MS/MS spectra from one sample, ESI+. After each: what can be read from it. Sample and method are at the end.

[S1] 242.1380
    57.034 0.03
    57.070 0.02
    67.054 0.03
    75.044 0.10 (C3H7O2+ (C9H13NO2 lost))
    81.070 0.03
    95.085 0.03
    102.091 0.06
    123.044 1.00 (C7H7O2+ (C5H13NO2 lost))
    123.116 0.03
    124.047 0.04
    131.974 0.03
    137.059 0.03
    159.969 0.02
    177.979 0.04
    179.070 0.03
    193.138 0.07
    196.042 0.10
    197.080 0.42 (C10H13O4+ (C2H7N lost))
    198.083 0.03
    200.118 0.02
    220.049 0.03
    224.164 0.05
ID: Likely formula C12H16O4 ([M+NH4]+, ion C12H20NO4+). It comes off at 0.8 min.

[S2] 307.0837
    55.054 0.26 (C4H7+)
    67.054 0.18 (C5H7+)
    69.070 0.49 (C5H9+)
    79.054 0.31 (C6H7+)
    81.033 0.23 (C5H5O+)
    85.028 0.28 (C4H5O2+)
    85.065 0.61 (C5H9O+)
    93.070 0.20 (C7H9+)
    97.028 0.27 (C5H5O2+)
    97.065 0.53 (C6H9O+)
    107.085 0.17 (C8H11+ (C4H8O7S lost))
    115.075 1.00 (C6H11O2+ (C6H8O5S lost))
    135.080 0.28 (C9H11O+ (C3H8O6S lost))
    139.039 0.15 (C7H7O3+ (C5H12O4S lost))
    153.091 0.17 (C9H13O2+ (C3H6O5S lost))
    163.075 0.18 (C10H11O2+ (C2H8O5S lost))
    181.085 0.82 (C10H13O3+ (C2H6O4S lost))
    182.093 0.20 (C10H14O3+•)
    199.096 0.20 (C10H15O4+ (C2H4O3S lost))
    277.014 0.26
    289.013 0.14
    307.083 0.45 (C12H19O7S+ (precursor))
ID: The ion is C12H19O7S+. Another ion of the same compound would help confirm this. It comes off at 1.1 min.

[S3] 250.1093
    81.070 0.30 (C6H9+ (C4H11NO4S lost))
    86.060 1.00
    91.054 0.21 (C7H7+ (C3H13NO4S lost))
    95.085 0.21 (C7H11+ (C3H9NO4S lost))
    102.091 0.20
    116.107 0.40
    123.117 0.26 (C9H15+ (CH5NO4S lost))
    159.021 0.36
    171.047 0.87 (C8H11O2S+ (C2H9NO2 lost))
    175.075 0.20
    177.091 0.39
    189.091 0.25
    191.070 0.78
    200.146 0.51
    202.107 0.20 (C9H16NO4+ (CH4S lost))
    203.070 0.19
    205.085 0.57
    208.094 0.25
    215.073 0.81 (C10H15O3S+ (H2O + NH3 lost))
    221.080 0.39
    231.065 0.25
    233.080 0.41
ID: The ion is C10H20NO4S+. It comes off at 1.4 min.

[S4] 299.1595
    57.070 0.03
    67.054 0.02
    69.070 0.03
    71.085 0.03
    81.070 0.05 (C6H9+)
    83.085 0.03
    86.060 1.00 (C4H8NO+)
    95.085 0.04
    97.101 0.03
    109.101 0.03
    130.065 0.05 (C9H8N+ (C5H15NO5 lost))
    138.055 0.02
    178.041 0.06
    214.107 0.02
    239.138 0.08 (C12H19N2O3+ (C2H4O2 lost))
    252.068 0.03
    253.071 0.03
    253.105 0.02
    257.024 0.11
    257.149 0.08 (C12H21N2O4+ (C2H2O lost))
    281.149 0.09 (C14H21N2O4+ (H2O lost))
    299.159 0.33 (C14H23N2O5+ (precursor))
ID: Tentative composition C14H23N2O5+. It comes off at 1.8 min.

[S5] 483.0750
    67.054 0.08 (C5H7+)
    70.099 0.17
    79.054 0.38 (C6H7+)
    83.013 0.06 (C4H3O2+)
    83.049 0.12 (C5H7O+)
    91.054 0.27 (C7H7+)
    93.070 0.15 (C7H9+)
    95.049 0.39 (C6H7O+)
    95.085 0.14 (C7H11+)
    105.070 0.53 (C8H9+)
    107.049 0.38 (C7H7O+)
    111.044 0.13 (C6H7O2+)
    116.966 0.08
    119.049 0.59 (C8H7O+)
    121.028 0.72 (C7H5O2+)
    123.080 0.12 (C8H11O+)
    133.065 0.16 (C9H9O+)
    161.059 1.00 (C10H9O2+)
    189.002 0.46 (C6H5O7+)
    202.982 0.08
    207.014 0.07 (C6H7O8+)
    259.007 0.19 (C9H7O9+)
ID: Formula only (level 4): ion C20H19O14+; adduct uncertain. It comes off at 2.3 min.

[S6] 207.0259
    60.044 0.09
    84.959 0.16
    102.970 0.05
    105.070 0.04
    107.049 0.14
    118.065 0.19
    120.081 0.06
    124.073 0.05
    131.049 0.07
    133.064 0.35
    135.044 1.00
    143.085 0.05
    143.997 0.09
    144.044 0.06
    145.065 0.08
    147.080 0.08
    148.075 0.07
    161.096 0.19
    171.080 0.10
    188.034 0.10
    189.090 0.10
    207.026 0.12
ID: The ion is C8H8NaO5+. Another ion of the same compound would help confirm this. It comes off at 2.4 min.

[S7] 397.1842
    55.054 0.13 (C4H7+)
    57.070 0.12 (C4H9+)
    69.070 0.43 (C5H9+)
    81.033 0.26 (C5H5O+)
    81.070 0.12 (C6H9+)
    83.049 0.11 (C5H7O+)
    85.028 0.15 (C4H5O2+)
    85.065 0.26 (C5H9O+)
    97.064 0.36 (C6H9O+)
    115.075 0.95 (C6H11O2+)
    117.069 0.10 (C9H9+)
    143.034 0.09 (C6H7O4+)
    153.089 0.10
    163.075 0.09 (C10H11O2+)
    181.086 1.00 (C10H13O3+)
    198.112 0.59
    199.096 0.28 (C10H15O4+ (C10H14O4 lost))
    209.013 0.10
    227.022 0.08
    253.038 0.11
    375.039 0.12
    389.304 0.08
ID: The ion is C20H29O8+. It comes off at 2.6 min.

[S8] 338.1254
    55.054 0.24 (C4H7+)
    67.054 0.25 (C5H7+)
    81.070 0.15 (C6H9+)
    85.065 0.53 (C5H9O+)
    93.070 0.37 (C7H9+)
    97.028 0.14 (C5H5O2+)
    99.044 0.21 (C5H7O2+)
    107.085 0.18 (C8H11+)
    121.028 0.23 (C7H5O2+)
    121.065 0.29 (C8H9O+)
    135.080 0.51 (C9H11O+)
    139.039 0.28 (C7H7O3+ (C6H17NO4S lost))
    139.075 0.30 (C8H11O2+ (C5H13NO5S lost))
    153.091 0.37 (C9H13O2+ (C4H11NO5S lost))
    163.075 0.34 (C10H11O2+ (C3H13NO5S lost))
    181.086 1.00 (C10H13O3+ (C3H11NO4S lost))
    199.096 0.40 (C10H15O4+ (C3H9NO3S lost))
    212.972 0.21
    226.950 0.35
    240.966 0.80
    243.066 0.21
    258.977 0.21
ID: Likely formula C13H20O7S ([M+NH4]+, ion C13H24NO7S+). It comes off at 3.0 min.

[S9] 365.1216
    69.033 0.07 (C4H5O+)
    97.028 1.00 (C5H5O2+)
    102.091 0.13
    135.007 0.26
    135.044 0.08 (C8H7O2+)
    151.038 0.42 (C8H7O3+)
    165.054 0.14 (C9H9O3+)
    177.054 0.55 (C10H9O3+ (C8H12O5 lost))
    189.054 0.10 (C11H9O3+ (C7H12O5 lost))
    191.033 0.12 (C10H7O4+ (C8H14O4 lost))
    191.070 0.07 (C11H11O3+ (C7H10O5 lost))
    195.065 0.68 (C10H11O4+ (C8H10O4 lost))
    205.049 0.11 (C11H9O4+ (C7H12O4 lost))
    206.057 0.10 (C11H10O4+•)
    207.064 0.31 (C11H11O4+ (C7H10O4 lost))
    233.080 0.23 (C13H13O4+ (C5H8O4 lost))
    251.090 0.16 (C13H15O5+ (C5H6O3 lost))
    285.074 0.11 (C16H13O5+ (C2H8O3 lost))
    303.086 0.15 (C16H15O6+ (C2H6O2 lost))
    321.096 0.37 (C16H17O7+ (C2H4O lost))
    347.112 0.17 (C18H19O7+ (H2O lost))
    365.123 0.46 (C18H21O8+ (precursor))
ID: Tentative composition C18H21O8+. It comes off at 3.1 min.

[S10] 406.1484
    97.029 0.08
    121.028 0.07 (C7H5O2+)
    174.091 0.08 (C11H12NO+)
    186.091 0.06 (C12H12NO+)
    190.122 0.07 (C12H16NO+)
    202.086 0.17 (C12H12NO2+)
    214.086 0.04 (C13H12NO2+ (C7H12O6 lost))
    218.081 0.06 (C12H12NO3+ (C8H12O5 lost))
    220.096 0.07 (C12H14NO3+ (C8H10O5 lost))
    232.096 0.05 (C13H14NO3+ (C7H10O5 lost))
    236.091 0.05 (C12H14NO4+ (C8H10O4 lost))
    254.081 0.08 (C15H12NO3+ (C5H12O5 lost))
    272.128 0.06 (C16H18NO3+ (C4H6O5 lost))
    288.122 0.12 (C16H18NO4+ (C4H6O4 lost))
    290.138 0.05 (C16H20NO4+ (C4H4O4 lost))
    300.086 0.19 (C16H14NO5+ (C4H10O3 lost))
    318.096 0.12 (C16H16NO6+ (C4H8O2 lost))
    370.127 0.58 (C20H20NO6+ (2 H2O lost))
    371.131 0.07
    388.138 1.00 (C20H22NO7+ (H2O lost))
    389.141 0.15
    406.148 0.64 (C20H24NO8+ (precursor))
ID: Likely formula C20H23NO8 ([M+H]+, ion C20H24NO8+). It comes off at 3.4 min.

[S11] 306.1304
    81.070 0.04 (C6H9+)
    95.085 0.02 (C7H11+)
    113.059 0.16 (C6H9O2+ (C8H12NNaO3 lost))
    114.063 0.10
    116.107 0.02 (C6H14NO+ (C8H7NaO4 lost))
    123.117 0.03 (C9H15+ (C5H6NNaO5 lost))
    147.116 0.02 (C11H15+ (C3H6NNaO5 lost))
    151.073 0.03 (C7H12NaO2+ (C7H9NO3 lost))
    163.072 0.07 (C8H12NaO2+ (C6H9NO3 lost))
    181.083 0.09 (C8H14NaO3+ (C6H7NO2 lost))
    190.122 0.03 (C12H16NO+ (C2H5NaO4 lost))
    206.092 0.04
    214.086 0.02 (C13H12NO2+ (CH9NaO3 lost))
    218.117 0.04 (C13H16NO2+ (CH5NaO3 lost))
    225.109 0.04 (C10H18NaO4+ (C4H3NO lost))
    232.132 0.03 (C14H18NO2+ (H3NaO3 lost))
    246.112 0.03 (C14H16NO3+ (H5NaO2 lost))
    260.127 0.04
    262.140 0.15 (C13H21NNaO3+ (CO2 lost))
    278.137 0.02
    288.121 0.06 (C14H19NNaO4+ (H2O lost))
    306.130 1.00 (C14H21NNaO5+ (precursor))
ID: Likely formula C14H21NO5 ([M+Na]+, ion C14H21NNaO5+). It comes off at 3.5 min.

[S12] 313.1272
    74.096 0.02
    151.072 0.03
    159.080 0.04 (C11H11O+ (C4H10O6 lost))
    163.038 0.09 (C9H7O3+ (C6H14O4 lost))
    171.080 0.03 (C12H11O+ (C3H10O6 lost))
    181.049 0.44 (C9H9O4+ (C6H12O3 lost))
    191.106 0.10 (C12H15O2+ (C3H6O5 lost))
    215.106 0.02 (C14H15O2+ (CH6O5 lost))
    217.085 0.05 (C13H13O3+ (C2H8O4 lost))
    231.101 0.51 (C14H15O3+ (CH6O4 lost))
    232.104 0.03
    233.116 0.12 (C14H17O3+ (CH4O4 lost))
    235.096 0.33 (C13H15O4+ (C2H6O3 lost))
    236.099 0.02
    251.127 0.04 (C14H19O4+ (CH2O3 lost))
    253.106 0.03 (C13H17O5+ (C2H4O2 lost))
    259.096 0.45 (C15H15O4+ (3 H2O lost))
    260.099 0.04
    277.106 0.21 (C15H17O5+ (2 H2O lost))
    295.116 0.39 (C15H19O6+ (H2O lost))
    296.120 0.03
    313.127 1.00 (C15H21O7+ (precursor))
ID: Likely formula C15H20O7 ([M+H]+, ion C15H21O7+). It comes off at 3.5 min.

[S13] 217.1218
    93.070 0.06 (C7H9+ (C7H8O2 lost))
    97.101 0.05 (C7H13+ (C7H4O2 lost))
    105.070 0.05 (C8H9+ (C6H8O2 lost))
    119.085 0.07 (C9H11+ (C5H6O2 lost))
    125.096 0.07 (C8H13O+ (C6H4O lost))
    131.085 0.09 (C10H11+ (C4H6O2 lost))
    143.085 0.09 (C11H11+ (C3H6O2 lost))
    145.101 0.07 (C11H13+ (C3H4O2 lost))
    147.117 0.06 (C11H15+ (C3H2O2 lost))
    156.093 0.10
    157.101 0.39 (C12H13+ (C2H4O2 lost))
    161.095 0.05 (C11H13O+ (C3H4O lost))
    171.116 1.00 (C13H15+ (CH2O2 lost))
    172.120 0.06
    173.132 0.05 (C13H17+ (CO2 lost))
    175.111 0.16 (C12H15O+ (C2H2O lost))
    176.971 0.16
    189.090 0.07 (C12H13O2+ (C2H4 lost))
    189.127 0.08 (C13H17O+ (CO lost))
    194.982 0.09
    199.111 0.22 (C14H15O+ (H2O lost))
    217.122 0.60 (C14H17O2+ (precursor))
ID: The ion is C14H17O2+. It comes off at 3.7 min.

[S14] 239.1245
    55.029 0.03
    95.049 0.02
    125.023 0.01
    139.039 0.01
    142.049 0.01
    153.090 0.03
    163.072 1.00 (C8H12NaO2+ (C3H8O2 lost))
    164.076 0.03
    177.088 0.11 (C9H14NaO2+ (C2H6O2 lost))
    180.101 0.01
    181.085 0.02
    198.112 0.29
    199.115 0.02
    209.114 0.06 (C10H18NaO3+ (CH2O lost))
    239.124 0.02 (C11H20NaO4+ (precursor))
ID: The ion is C11H20NaO4+. Another ion of the same compound would help confirm this. It comes off at 3.8 min.

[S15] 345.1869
    95.085 0.01
    163.072 0.40 (C6H7N6+ (C7H18O5 lost))
    164.077 0.01
    177.088 1.00 (C7H9N6+ (C6H16O5 lost))
    178.092 0.04
    185.059 0.01
    207.098 0.55
    208.102 0.03
    231.064 0.01
    239.124 0.06 (C9H15N6O2+ (C4H10O3 lost))
    253.140 0.04
    269.134 0.03
    283.151 0.04 (C11H19N6O3+ (C2H6O2 lost))
    327.194 0.01
ID: The ion is C13H25N6O5+. Another ion of the same compound would help confirm this. It comes off at 4.0 min.

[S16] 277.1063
    81.070 0.02
    97.065 0.02
    135.044 0.02
    137.059 0.02
    143.085 0.03
    151.039 0.03
    163.038 0.15 (C9H7O3+ (C6H10O2 lost))
    163.075 0.02
    171.080 0.03
    181.049 1.00 (C9H9O4+ (C6H8O lost))
    182.052 0.05
    199.075 0.02
    203.070 0.02
    203.106 0.01
    205.122 0.03
    207.064 0.02
    231.065 0.04 (C13H11O4+ (C2H6O lost))
    231.101 0.16 (C14H15O3+ (CH2O2 lost))
    249.111 0.02
    259.059 0.04
    259.095 0.12 (C15H15O4+ (H2O lost))
    277.106 0.08 (C15H17O5+ (precursor))
ID: The ion is C15H17O5+. It comes off at 4.1 min.

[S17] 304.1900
    69.033 0.04 (C4H5O+)
    86.060 0.05 (C4H8NO+)
    93.070 0.03
    105.070 0.03
    113.059 1.00 (C6H9O2+ (C12H17NO lost))
    114.063 0.03
    119.085 0.03
    133.101 0.03
    147.116 0.03
    175.148 0.05 (C13H19+ (C5H7NO3 lost))
    178.122 0.03
    179.106 0.05 (C11H15O2+ (C7H11NO lost))
    190.085 0.03
    206.117 0.08 (C12H16NO2+ (C6H10O lost))
    229.085 0.03
    230.089 0.05
    258.060 0.03
    258.184 0.03
    285.075 0.05
    286.078 0.11
    286.179 0.05 (C18H24NO2+ (H2O lost))
    304.189 0.05 (C18H26NO3+ (precursor))
ID: The ion is C18H26NO3+. It comes off at 4.1 min.

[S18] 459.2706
    71.049 0.02 (C4H7O+)
    81.070 0.01 (C6H9+)
    85.065 0.01 (C5H9O+)
    86.096 0.02
    93.031 0.01 (C4H6NaO+)
    95.085 0.01 (C7H11+)
    111.080 0.01 (C7H11O+)
    123.080 0.08 (C8H11O+)
    173.096 0.01 (C12H13O+)
    177.088 0.02 (C9H14NaO2+)
    178.096 0.05
    191.067 0.24 (C9H12NaO3+)
    192.075 0.11
    303.156 0.06 (C16H24NaO4+ (C9H16O2 lost))
    304.163 0.03 (C16H25NaO4+•)
    315.156 0.03 (C17H24NaO4+ (C8H16O2 lost))
    316.154 0.03
    347.181 0.02 (C18H28NaO5+ (C7H12O lost))
    397.179 0.09
    423.249 0.02
    441.259 0.04 (C25H38NaO5+ (H2O lost))
    459.270 1.00 (C25H40NaO6+ (precursor))
ID: Likely formula C25H40O6 ([M+Na]+, ion C25H40NaO6+). It comes off at 4.2 min.

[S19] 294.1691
    67.054 0.03
    81.070 0.04 (C6H9+)
    83.049 0.04
    95.085 0.05 (C7H11+ (C9H13NO4 lost))
    109.101 0.04
    119.085 0.03
    121.028 1.00 (C7H5O2+ (C9H19NO2 lost))
    122.031 0.04
    133.101 0.04
    139.039 0.15 (C7H7O3+ (C9H17NO lost))
    145.101 0.04 (C11H13+ (C5H11NO4 lost))
    189.091 0.05 (C12H13O2+ (C4H11NO2 lost))
    203.106 0.04 (C13H15O2+ (C3H9NO2 lost))
    205.122 0.09 (C13H17O2+ (C3H7NO2 lost))
    221.117 0.06 (C13H17O3+ (C3H7NO lost))
    231.101 0.07 (C14H15O3+ (C2H9NO lost))
    249.111 0.27 (C14H17O4+ (C2H7N lost))
    257.080 0.05
    258.084 0.12
    275.199 0.06
    276.095 0.04
    294.170 0.04 (C16H24NO4+ (precursor))
ID: The ion is C16H24NO4+. It comes off at 4.2 min.

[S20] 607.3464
    85.028 0.31 (C4H5O2+)
    97.028 0.09 (C5H5O2+)
    99.044 0.14 (C5H7O2+)
    107.085 0.10 (C8H11+)
    109.101 0.11 (C8H13+)
    121.101 0.13
    127.039 0.15 (C6H7O3+)
    133.101 0.10 (C10H13+)
    145.049 0.09 (C6H9O4+)
    145.101 0.07 (C11H13+)
    147.116 0.16 (C11H15+)
    157.101 0.38 (C12H13+)
    159.116 0.13 (C12H15+)
    171.116 0.07 (C13H15+)
    184.073 0.15 (C9H12O4+•)
    253.194 1.00 (C19H25+)
    254.198 0.10
    271.205 0.29 (C19H27O+)
    337.158 0.37
    369.184 0.12
    433.257 0.16 (C25H37O6+ (C8H14O4 lost))
    607.341 0.07 (C33H51O10+ (precursor))
ID: Likely formula C33H50O10 ([M+H]+, ion C33H51O10+). Likely class: Steroids and steroid derivatives. It comes off at 5.0 min.

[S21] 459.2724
    69.070 0.31 (C5H9+)
    71.049 0.45 (C4H7O+)
    81.070 0.60 (C6H9+)
    93.070 0.79 (C7H9+)
    95.085 0.64 (C7H11+)
    105.070 0.39 (C8H9+)
    107.085 0.55 (C8H11+)
    111.080 0.38 (C7H11O+)
    119.085 0.50 (C9H11+)
    121.101 0.48
    123.080 0.33 (C8H11O+)
    133.101 0.49 (C10H13+)
    135.116 0.35 (C10H15+)
    145.101 0.33 (C11H13+)
    159.116 1.00 (C12H15+)
    161.132 0.38 (C12H17+)
    177.127 0.45 (C12H17O+)
    363.230 0.35 (C25H31O2+ (H9NaO4 lost))
    381.241 0.71 (C25H33O3+ (H7NaO3 lost))
    399.252 0.48 (C25H35O4+ (H5NaO2 lost))
    441.253 0.45
    459.268 0.81 (C25H40NaO6+ (precursor))
ID: Ion C25H40NaO6+; neutral C25H40O6, RDBE 6; structure open. It comes off at 5.2 min.

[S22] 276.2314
    67.054 0.03 (C5H7+)
    68.049 0.02
    70.065 0.47 (C4H8N+)
    71.068 0.01
    79.054 0.01
    81.070 0.03 (C6H9+ (C12H21NO lost))
    93.070 0.02 (C7H9+ (C11H21NO lost))
    95.085 0.03 (C7H11+ (C11H19NO lost))
    107.085 0.02
    109.101 0.01
    112.075 0.02
    121.101 0.02
    135.116 0.02
    147.116 0.01
    149.132 0.01
    203.070 0.01
    231.065 0.03
    248.236 0.34 (C17H30N+ (CO lost))
    249.240 0.04
    258.221 0.01
    259.059 0.03
    276.231 1.00 (C18H30NO+ (precursor))
ID: The ion is C18H30NO+. It comes off at 5.2 min.

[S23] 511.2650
    81.069 0.01
    95.084 0.01
    163.071 0.01
    177.088 0.03 (C9H14NaO2+)
    265.107 0.01
    277.140 0.05 (C14H22NaO4+)
    315.119 0.01
    326.183 0.01
    345.166 0.22 (C18H26NaO5+ (C10H14O2 lost))
    346.171 0.02
    373.160 0.19 (C19H26NaO6+ (C9H14O lost))
    374.164 0.02
    385.197 0.19 (C21H30NaO5+ (C7H10O2 lost))
    386.198 0.03
    403.169 0.15
    404.172 0.02
    448.199 0.01
    449.210 0.02
    453.223 0.53 (C25H34NaO6+ (C3H6O lost))
    454.226 0.08
    479.221 0.02
    511.264 1.00 (C28H40NaO7+ (precursor))
ID: Likely formula C28H40O7 ([M+Na]+, ion C28H40NaO7+). It comes off at 5.2 min.

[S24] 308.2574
    67.054 0.04 (C5H7+)
    70.065 0.06 (C4H8N+)
    81.070 0.06 (C6H9+)
    85.028 0.02
    93.070 0.02
    95.085 0.05 (C7H11+)
    107.085 0.02
    113.059 0.03
    113.083 0.02
    121.101 0.02
    126.091 0.02
    130.086 0.02
    133.101 0.02
    140.107 0.11 (C8H14NO+ (C11H20O lost))
    151.111 0.02
    258.221 0.02
    273.184 0.02
    276.231 0.07 (C18H30NO+ (CH4O lost))
    290.247 0.82 (C19H32NO+ (H2O lost))
    291.197 0.03
    291.250 0.09
    308.257 1.00 (C19H34NO2+ (precursor))
ID: Likely formula C19H33NO2 ([M+H]+, ion C19H34NO2+). It comes off at 5.3 min.
Ranked candidates for C19H33NO2 [M+H]+: Pumiliotoxin A, CCC(O)C(C)=CCC(C)C=C1CN2CCCC2C(C)(O)C1: 0.12 | CCC=C(C)C(O)CC(C)C=C1CN2CCCC2C(C)(O)C1: 0.04 | other: 0.84

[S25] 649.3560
    69.033 0.10 (C4H5O+)
    81.033 0.11 (C5H5O+)
    85.028 0.13 (C4H5O2+)
    99.044 0.14 (C5H7O2+)
    107.085 0.08 (C8H11+)
    109.028 0.22 (C6H5O2+)
    109.101 0.09 (C8H13+)
    121.101 0.12
    127.039 0.31 (C6H7O3+)
    133.101 0.09 (C10H13+)
    145.101 0.08 (C11H13+)
    147.116 0.15 (C11H15+)
    157.101 0.29 (C12H13+)
    159.116 0.11 (C12H15+)
    187.060 0.30 (C8H11O5+)
    205.070 0.12 (C8H13O6+)
    253.194 1.00 (C19H25+)
    254.198 0.09
    271.204 0.14 (C19H27O+)
    409.272 0.09 (C27H37O3+)
    475.268 0.17 (C27H39O7+ (C8H14O4 lost))
    649.356 0.11 (C35H53O11+ (precursor))
ID: Likely formula C35H52O11 ([M+H]+, ion C35H53O11+). It comes off at 5.5 min.

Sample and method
Organism: Alternaria
Acquired on: Q Exactive
Study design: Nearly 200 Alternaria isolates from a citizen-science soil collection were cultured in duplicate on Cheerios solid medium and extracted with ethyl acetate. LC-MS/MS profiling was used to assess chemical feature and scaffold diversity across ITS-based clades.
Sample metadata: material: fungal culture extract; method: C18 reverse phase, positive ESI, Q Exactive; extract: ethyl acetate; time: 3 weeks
Dataset: Chemical and Genetic Fungal Diversity
Repository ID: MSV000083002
